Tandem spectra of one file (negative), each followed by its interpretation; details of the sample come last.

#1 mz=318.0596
main peaks: m/z 78.9588 [O3P-]	96.9693 [H2O4P-]	171.0061 [C3H8O6P- (C5H9NO4 lost)]
other peaks: m/z 96.0285	102.0558	107.1210	128.0348	146.0456	151.0132	160.8417	162.8387	164.8359	187.9847	197.8074	202.8235
Identity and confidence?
Ion C8H17NO10P-, likely [M-H]- of C8H18NO10P; structure open. Retention time: 0.8 min. Collision energy 35.

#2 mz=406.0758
main peaks: m/z 78.9588 [O3P-]	87.0084 [C3H3O3-]	96.9692 [H2O4P-]	259.0226 [C6H12O9P- (C5H9NO4 lost)]
other peaks: m/z 80.9254	153.9507	243.2665
Best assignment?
Ion formula C11H21NO13P-; adduct and structure open. Retention time: 0.8 min. Collision energy 35.

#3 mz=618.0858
main peaks: m/z 78.9588 [O3P-]	96.9693 [H2O4P-]	271.0223	346.0556	618.0857 [C17H26N5O16P2- precursor]
other peaks: m/z 85.1071	88.9802	120.9692 [C2H2O4P-]	134.0470 [C5H4N5-]	150.9801 [C3H4O5P-]	158.9249	180.9904 [C4H6O6P-]	211.0012 [C5H8O7P-]	212.9044	272.9569	314.9125	347.0578	408.0105	426.0236	522.9922	559.9145	574.0393
Which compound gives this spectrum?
Ion formula C17H26N5O16P2-; adduct and structure open. Likely class: Purine nucleotides. Retention time: 0.9 min. Collision energy 35.

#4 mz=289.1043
main peaks: m/z 111.0197 [C4H3N2O2- (C7H14O5 lost)]	115.0034 [C4H3O4- (C7H14N2O3 lost)]	133.0140 [C4H5O5- (C7H12N2O2 lost)]	155.0096 [C5H3N2O4- (C6H14O3 lost)]
other peaks: m/z 71.0136 [C3H3O2-]	72.9927	89.0240	98.0245 [C4H4NO2- (C7H13NO5 lost)]	112.0229	128.0712	133.9222	134.0171	189.0877	271.0939
What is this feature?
Ion C11H17N2O7-, likely [M-H]- of C11H18N2O7; structure open. Retention time: 0.9 min. Collision energy 35.
Ranked candidates for C11H18N2O7 [M-H]-: N-succinyl-LL-2,6-diaminopimelic acid, NC(CCCC(NC(=O)CCC(=O)O)C(=O)O)C(=O)O: 15%; not listed: 85%

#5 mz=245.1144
main peaks: m/z 98.0245 [C4H4NO2- (C6H13NO3 lost)]	145.0979 [C6H13N2O2- (C4H4O3 lost)]	183.1137 [C9H15N2O2- (CH2O3 lost)]
other peaks: m/z 50.0160	61.9880	72.0452	97.0403	97.0767	100.9334	103.9832	112.8612	116.9281	128.9642	146.1579	153.8915	154.9438	155.1185 [C8H15N2O- (C2H2O4 lost)]	165.1027 [C9H13N2O- (CH4O4 lost)]	177.8747	227.1033 [C10H15N2O4- (H2O lost)]
Which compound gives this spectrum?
Ion C10H17N2O5-, likely [M-H]- of C10H18N2O5; structure open. Retention time: 1.1 min. Collision energy 35.
Ranked candidates for C10H18N2O5 [M-H]-: 6-amino-2-(3-carboxypropanoylamino)hexanoic acid, NCCCCC(NC(=O)CCC(=O)O)C(=O)O: 35%; not listed: 65%

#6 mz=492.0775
main peaks: m/z 78.9588 [O3P-]	96.9694 [H2O4P-]	346.0557 [C10H13N5O7P- (C5H6O5 lost)]
other peaks: m/z 55.0735	84.9017	93.1086	134.0470 [C5H4N5-]	138.9798	150.9798	211.0012	272.1238	347.0592	417.9856	445.9779
What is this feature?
Ion C15H19N5O12P-, likely [M-H]- of C15H20N5O12P; structure open. Retention time: 1.1 min. Collision energy 35.
Ranked candidates: Nc1ncnc2c1ncn2C1OC(COP(=O)(O)OC(=O)C(O)C(O)C(O)C=O)C(O)C1O as [M-H]- (in silico): 16%; Nc1ncnc2c1ncn2C1OC(COP(=O)(O)OC2OC(C(=O)O)C(O)C2O)C(O)C1O as [M-H]- (in silico): 5%; Adenylosuccinate, Nc1ncnc2c1ncn2C1OC(COP(=O)(O)OC(=O)CCC(=O)O)C(O)C1O as [M+HCOO]-: 4%; not listed: 75%

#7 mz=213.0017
main peaks: m/z 61.9880	73.0290 [C3H5O2- (C3HNaO5 lost)]	101.0242 [C4H5O3- (C2HNaO4 lost)]	111.0195	145.0138 [C5H5O5- (CHNaO2 lost)]	166.9960 [C5H4NaO5- (CH2O2 lost)]
other peaks: m/z 51.9211	57.0342 [C3H5O- (C3HNaO6 lost)]	102.0867	108.9355	209.1098
What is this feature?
Ion formula C6H6NaO7-; adduct and structure open. Another ion of the same compound would help confirm this. Retention time: 1.1 min. Collision energy 35.

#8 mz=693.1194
main peaks: m/z 78.9588 [O3P-]	346.0556
other peaks: m/z 96.9693 [H2O4P-]	134.0471 [C5H4N5-]	150.9797	211.0011	426.0231
What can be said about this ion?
Ion formula C20H27N10O14P2-; adduct and structure open. Retention time: 1.2 min. Collision energy 35.

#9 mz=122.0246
main peaks: m/z 61.9880	78.0344 [C5H4N- (CO2 lost)]	122.0246 [C6H4NO2- precursor]
other peaks: m/z 85.0668	87.1143	94.0295 [C5H4NO- (CO lost)]
Identity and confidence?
Ion formula C6H4NO2-; adduct and structure open. Retention time: 1.4 min. Collision energy 35.

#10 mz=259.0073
main peaks: m/z 78.9589	85.0292 [C4H5O2- (C3H3NaO7 lost)]	87.0085 [C3H3O3- (C4H5NaO6 lost)]	102.9486	111.0085 [C5H3O3- (C2H5NaO6 lost)]	146.9384	191.0194 [C6H7O7- (CHNaO2 lost)]	221.8421
other peaks: m/z 58.9587	78.9610	127.0009 [C3H4NaO4- (C4H4O5 lost)]	129.0188 [C5H5O4- (C2H3NaO5 lost)]	161.8006	168.9987 [C3H5O8- (C4H3NaO lost)]	173.0091 [C6H5O6- (CH3NaO3 lost)]	200.2579	213.0011 [C6H6NaO7- (CH2O2 lost)]	223.8393
What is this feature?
Ion formula C7H8NaO9-; adduct and structure open. Likely class: Carboxylic acids and derivatives. Another ion of the same compound would help confirm this. Retention time: 1.6 min. Collision energy 35.

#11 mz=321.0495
main peaks: m/z 78.9588 [O3P-]	96.9693 [H2O4P-]	101.9407	125.0355 [C5H5N2O2- (C5H9O6P lost)]	145.9306	195.0062 [C5H8O6P- (C5H6N2O2 lost)]
other peaks: m/z 66.0767	106.9433	128.8731	134.1342	174.9550 [C3N2O5P- (C7H14O3 lost)]	176.9957 [C5H6O5P- (C5H8N2O3 lost)]	206.0267	321.0495 [C10H14N2O8P- precursor]
What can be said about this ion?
Ion formula C10H14N2O8P-; adduct and structure open. Likely class: Pyrimidine nucleotides. Retention time: 2.8 min. Collision energy 35.

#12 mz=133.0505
main peaks: m/z 71.0136 [C3H3O2- (C2H6O2 lost)]	89.0240 [C3H5O3- (C2H4O lost)]	133.0506 [C5H9O4- precursor]
other peaks: m/z 87.0440 [C4H7O2- (CH2O2 lost)]
What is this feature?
Ion formula C5H9O4-; adduct and structure open. Retention time: 3.0 min. Collision energy 35.

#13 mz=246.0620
main peaks: m/z 61.9880	98.0245 [C4H4NO2- (C5H8O5 lost)]	102.0556 [C4H8NO2- (C5H4O5 lost)]	128.0350 [C5H6NO3- (C4H6O4 lost)]	146.0456 [C5H8NO4- (C4H4O3 lost)]
other peaks: m/z 89.9281	149.9865	149.9994	159.8315	178.9772	187.8382
What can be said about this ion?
Ion formula C9H12NO7-; adduct and structure open. Retention time: 3.1 min. Collision energy 35.

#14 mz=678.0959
main peaks: m/z 78.9587 [O3P-]	96.9692 [H2O4P-]	111.0196 [C4H3N2O2-]	158.9250	272.9569	282.0380 [C8H13NO8P-]	384.9851	402.9944	678.0942 [C20H30N3O19P2- precursor]
other peaks: m/z 61.9881	119.9433	176.9353	244.1848	254.9439 [C3H3N3O7P2-•]	283.9786	409.4413	461.3588	521.7393	535.6773	535.7293	562.7478	617.2397
Annotation?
Ion formula C20H30N3O19P2-; adduct and structure open. Retention time: 3.6 min. Collision energy 35.

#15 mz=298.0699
main peaks: m/z 78.9588 [O3P-]	96.9693 [H2O4P-]	298.0698 [C9H17NO8P- precursor]
other peaks: m/z 212.0768	233.8360	237.8936
Which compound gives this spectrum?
Ion formula C9H17NO8P-; adduct and structure open. Retention time: 3.7 min. Collision energy 35.

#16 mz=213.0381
main peaks: m/z 127.0397 [C6H7O3- (CH3NaO3 lost)]	145.0503 [C6H9O4- (CHNaO2 lost)]
other peaks: m/z 57.0342 [C3H5O- (C4H5NaO5 lost)]	66.0087	73.0290 [C3H5O2- (C4H5NaO4 lost)]	73.0416	75.9160	91.0950	98.0167	120.8986	121.9280
Which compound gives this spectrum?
Ion C7H10NaO6-, likely [M-H+HCOONa]- of C6H10O4; structure open. Another ion of the same compound would help confirm this. Retention time: 3.8 min. Collision energy 35.

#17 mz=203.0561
main peaks: m/z 53.9760	55.0698	59.0134 [C2H3O2- (C6H8O4 lost)]	69.0341 [C4H5O- (C4H6O5 lost)]	97.0652 [C6H9O- (C2H2O5 lost)]	123.0445 [C7H7O2- (CH4O4 lost)]	141.0556 [C7H9O3- (CH2O3 lost)]	198.0864
Annotation?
Ion formula C8H11O6-; adduct and structure open. Retention time: 4.1 min. Collision energy 35.
Ranked candidates for C8H12O6 [M-H]-: O=C(O)C1(O)C=CCC(C(O)CO)O1: 11%; 3-(carboxymethyl)-3-methylpentanedioic acid, CC(CC(=O)O)(CC(=O)O)CC(=O)O: 5%; not listed: 84%

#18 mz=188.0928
main peaks: m/z 58.0295 [C2H4NO- (C6H10O3 lost)]	61.9881	141.8678	146.0820 [C6H12NO3- (C2H2O lost)]
other peaks: m/z 56.9633	68.0501	74.0213	87.0657	100.0766 [C5H10NO- (C3H4O3 lost)]	100.9531	114.0918 [C6H12NO- (C2H2O3 lost)]	125.8728	159.8782	188.0925 [C8H14NO4- precursor]
Which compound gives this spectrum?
Ion formula C8H14NO4-; adduct and structure open. Retention time: 4.1 min. Collision energy 35.

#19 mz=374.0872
main peaks: m/z 78.9587 [O3P-]	96.9692 [H2O4P-]
other peaks: m/z 99.9459	162.0783 [C7H8N5-]	167.2064	322.9186	342.9817	374.0864 [C12H17N5O7P- precursor]
Annotation?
Ion C12H17N5O7P-, likely [M-H]- of C12H18N5O7P; structure open. Retention time: 4.2 min. Collision energy 35.
Ranked candidates for C12H18N5O7P [M-H]-: CCNc1ncnc2c1ncn2C1OC(COP(=O)(O)O)C(O)C1O (in silico): 14%; CN(C)c1ncnc2c1ncn2C1OC(CO)C(OP(=O)(O)O)C1O: 8%; N(6),N(6)-dimethyl-AMP, CN(C)c1ncnc2c1ncn2C1OC(COP(=O)(O)O)C(O)C1O: 7%; not listed: 71%

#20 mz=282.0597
main peaks: m/z 61.9880	97.9171	104.8485	182.0433 [C6H9NNaO4- (C4H4O3 lost)]
other peaks: m/z 112.0080	161.8568	176.2227
Which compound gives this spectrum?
Ion formula C10H13NNaO7-; adduct and structure open. Another ion of the same compound would help confirm this. Retention time: 4.4 min. Collision energy 35.

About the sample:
Species: Vibrio cholerae
Acquired on: Thermo Fusion Orbitrap
Strain: N16961 background
Method: rp neg
Genotype: wild type
Material: bacterial cells
This injection: sample source: Bacterial origin
Project: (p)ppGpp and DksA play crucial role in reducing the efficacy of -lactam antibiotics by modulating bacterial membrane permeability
